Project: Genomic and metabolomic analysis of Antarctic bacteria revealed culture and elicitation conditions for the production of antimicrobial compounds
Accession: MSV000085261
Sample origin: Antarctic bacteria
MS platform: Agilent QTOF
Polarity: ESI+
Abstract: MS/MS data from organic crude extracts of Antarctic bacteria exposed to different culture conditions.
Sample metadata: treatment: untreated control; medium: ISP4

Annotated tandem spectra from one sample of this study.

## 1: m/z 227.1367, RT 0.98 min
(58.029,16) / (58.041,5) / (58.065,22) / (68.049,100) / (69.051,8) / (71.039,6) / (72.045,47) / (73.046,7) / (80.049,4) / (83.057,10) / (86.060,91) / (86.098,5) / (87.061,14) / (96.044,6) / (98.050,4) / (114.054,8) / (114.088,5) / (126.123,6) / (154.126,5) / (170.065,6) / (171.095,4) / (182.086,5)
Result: Level 3: C11H18N2O3 | [M+H]+ | cyclo(L-Leu-L-4-Hyp) or isomer | C12CC(O)CN1C(=O)C(CC(C)C)NC2=O.
Peak assignments: m/z 58.029 C2H4NO+; m/z 58.065 C3H8N+; m/z 68.049 C4H6N+; m/z 72.045 C3H6NO+; m/z 80.049 C5H6N+; m/z 86.060 C4H8NO+; m/z 114.054 C5H8NO2+

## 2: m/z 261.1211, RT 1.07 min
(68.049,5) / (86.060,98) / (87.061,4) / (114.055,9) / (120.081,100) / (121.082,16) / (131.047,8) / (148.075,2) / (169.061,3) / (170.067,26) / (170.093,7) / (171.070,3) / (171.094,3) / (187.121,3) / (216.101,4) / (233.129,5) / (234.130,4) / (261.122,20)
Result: Ion C14H17N2O3+, likely [M+H]+ of C14H16N2O3; structure open.
Peak assignments: m/z 68.049 C4H6N+; m/z 86.060 C4H8NO+; m/z 114.055 C5H8NO2+; m/z 120.081 C8H10N+; m/z 131.047 C9H7O+; m/z 233.129 C13H17N2O2+ (CO lost); m/z 261.122 C14H17N2O3+ precursor
Chance of each structure for C14H16N2O3 [M+H]+: cyclo(Phe-4-Hyp), O=C1C(Cc2ccccc2)N=C(O)C2CC(O)CN12 (0.29); cyclo(-L-Phe-D-6-Hyp), O=C1C(Cc2ccccc2)N=C(O)C2(O)CCCN12 (0.27); 3S-hydroxylcyclo(S-Pro-S-Phe), O=C1NC(Cc2ccccc2)C(=O)N2C(O)CCC12 (0.04); other (0.40)

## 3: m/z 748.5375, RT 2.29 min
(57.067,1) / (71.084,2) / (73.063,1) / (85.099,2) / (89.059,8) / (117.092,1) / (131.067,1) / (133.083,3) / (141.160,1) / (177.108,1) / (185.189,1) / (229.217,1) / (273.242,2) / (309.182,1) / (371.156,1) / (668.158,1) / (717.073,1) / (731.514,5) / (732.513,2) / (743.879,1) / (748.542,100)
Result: Ion formula C36H78NO14+; adduct and structure open. Likely class: Organooxygen compounds.
Peak assignments: m/z 71.084 C5H11+; m/z 73.063 C4H9O+; m/z 85.099 C6H13+; m/z 89.059 C4H9O2+; m/z 117.092 C6H13O2+; m/z 185.189 C12H25O+; m/z 229.217 C14H29O2+; m/z 273.242 C16H33O3+; m/z 309.182 C21H25O2+; m/z 371.156 C14H27O11+; m/z 731.514 C36H75O14+ (NH3 lost); m/z 732.513 C35H74NO14+ (CH4 lost); m/z 748.542 C36H78NO14+ precursor

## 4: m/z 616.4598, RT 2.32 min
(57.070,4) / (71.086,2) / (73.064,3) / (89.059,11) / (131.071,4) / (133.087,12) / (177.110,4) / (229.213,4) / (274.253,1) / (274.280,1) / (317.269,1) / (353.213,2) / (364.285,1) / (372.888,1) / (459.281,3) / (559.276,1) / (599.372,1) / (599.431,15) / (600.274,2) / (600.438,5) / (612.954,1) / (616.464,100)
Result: Ion formula C30H66NO11+; adduct and structure open.
Peak assignments: m/z 57.070 C4H9+; m/z 71.086 C5H11+; m/z 73.064 C4H9O+; m/z 89.059 C4H9O2+; m/z 131.071 C6H11O3+; m/z 177.110 C8H17O4+; m/z 274.253 C19H32N+; m/z 317.269 C18H37O4+; m/z 459.281 C20H43O11+; m/z 599.431 C30H63O11+ (NH3 lost); m/z 616.464 C30H66NO11+ precursor

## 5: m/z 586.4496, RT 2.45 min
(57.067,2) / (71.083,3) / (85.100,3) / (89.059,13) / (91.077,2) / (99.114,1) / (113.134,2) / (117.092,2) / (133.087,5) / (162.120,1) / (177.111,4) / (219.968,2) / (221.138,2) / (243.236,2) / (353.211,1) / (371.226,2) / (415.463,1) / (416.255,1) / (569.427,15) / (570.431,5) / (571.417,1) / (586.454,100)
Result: Ion formula C29H64NO10+; adduct and structure open.
Peak assignments: m/z 85.100 C6H13+; m/z 89.059 C4H9O2+; m/z 91.077 C4H11O2+; m/z 177.111 C8H17O4+; m/z 221.138 C10H21O5+; m/z 371.226 C16H35O9+; m/z 569.427 C29H61O10+ (NH3 lost); m/z 586.454 C29H64NO10+ precursor

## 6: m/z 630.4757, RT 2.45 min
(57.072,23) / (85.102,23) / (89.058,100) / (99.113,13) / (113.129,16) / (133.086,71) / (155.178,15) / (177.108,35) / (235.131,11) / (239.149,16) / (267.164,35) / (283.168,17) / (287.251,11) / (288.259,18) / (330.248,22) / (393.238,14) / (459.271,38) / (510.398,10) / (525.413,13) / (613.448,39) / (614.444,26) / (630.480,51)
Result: Ion formula C31H68NO11+; adduct and structure open. Likely class: Organooxygen compounds.
Peak assignments: m/z 85.102 C6H13+; m/z 89.058 C4H9O2+; m/z 133.086 C6H13O3+; m/z 155.178 C11H23+; m/z 235.131 C14H19O3+; m/z 239.149 C10H23O6+; m/z 283.168 C19H23O2+; m/z 510.398 C26H56NO8+; m/z 613.448 C31H65O11+ (NH3 lost); m/z 614.444 C30H64NO11+ (CH4 lost); m/z 630.480 C31H68NO11+ precursor

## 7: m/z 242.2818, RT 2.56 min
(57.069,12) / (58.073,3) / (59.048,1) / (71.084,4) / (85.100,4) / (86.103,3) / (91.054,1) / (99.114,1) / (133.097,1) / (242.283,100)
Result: Ion formula C16H36N+; adduct and structure open.
Peak assignments: m/z 57.069 C4H9+; m/z 71.084 C5H11+; m/z 85.100 C6H13+; m/z 242.283 C16H36N+ precursor

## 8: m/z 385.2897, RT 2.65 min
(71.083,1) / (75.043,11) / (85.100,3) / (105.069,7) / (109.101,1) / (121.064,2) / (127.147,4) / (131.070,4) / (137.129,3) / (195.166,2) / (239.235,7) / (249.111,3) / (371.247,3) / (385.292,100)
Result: Ion C20H42NaO5+, likely [M+Na]+ of C20H42O5; structure open. Likely class: Organooxygen compounds. This ion alone may not settle the call.
Peak assignments: m/z 75.043 C3H7O2+; m/z 85.100 C6H13+; m/z 105.069 C8H9+; m/z 109.101 C8H13+; m/z 121.064 C8H9O+; m/z 127.147 C9H19+; m/z 131.070 C6H11O3+; m/z 239.235 C16H31O+; m/z 385.292 C20H42NaO5+ precursor
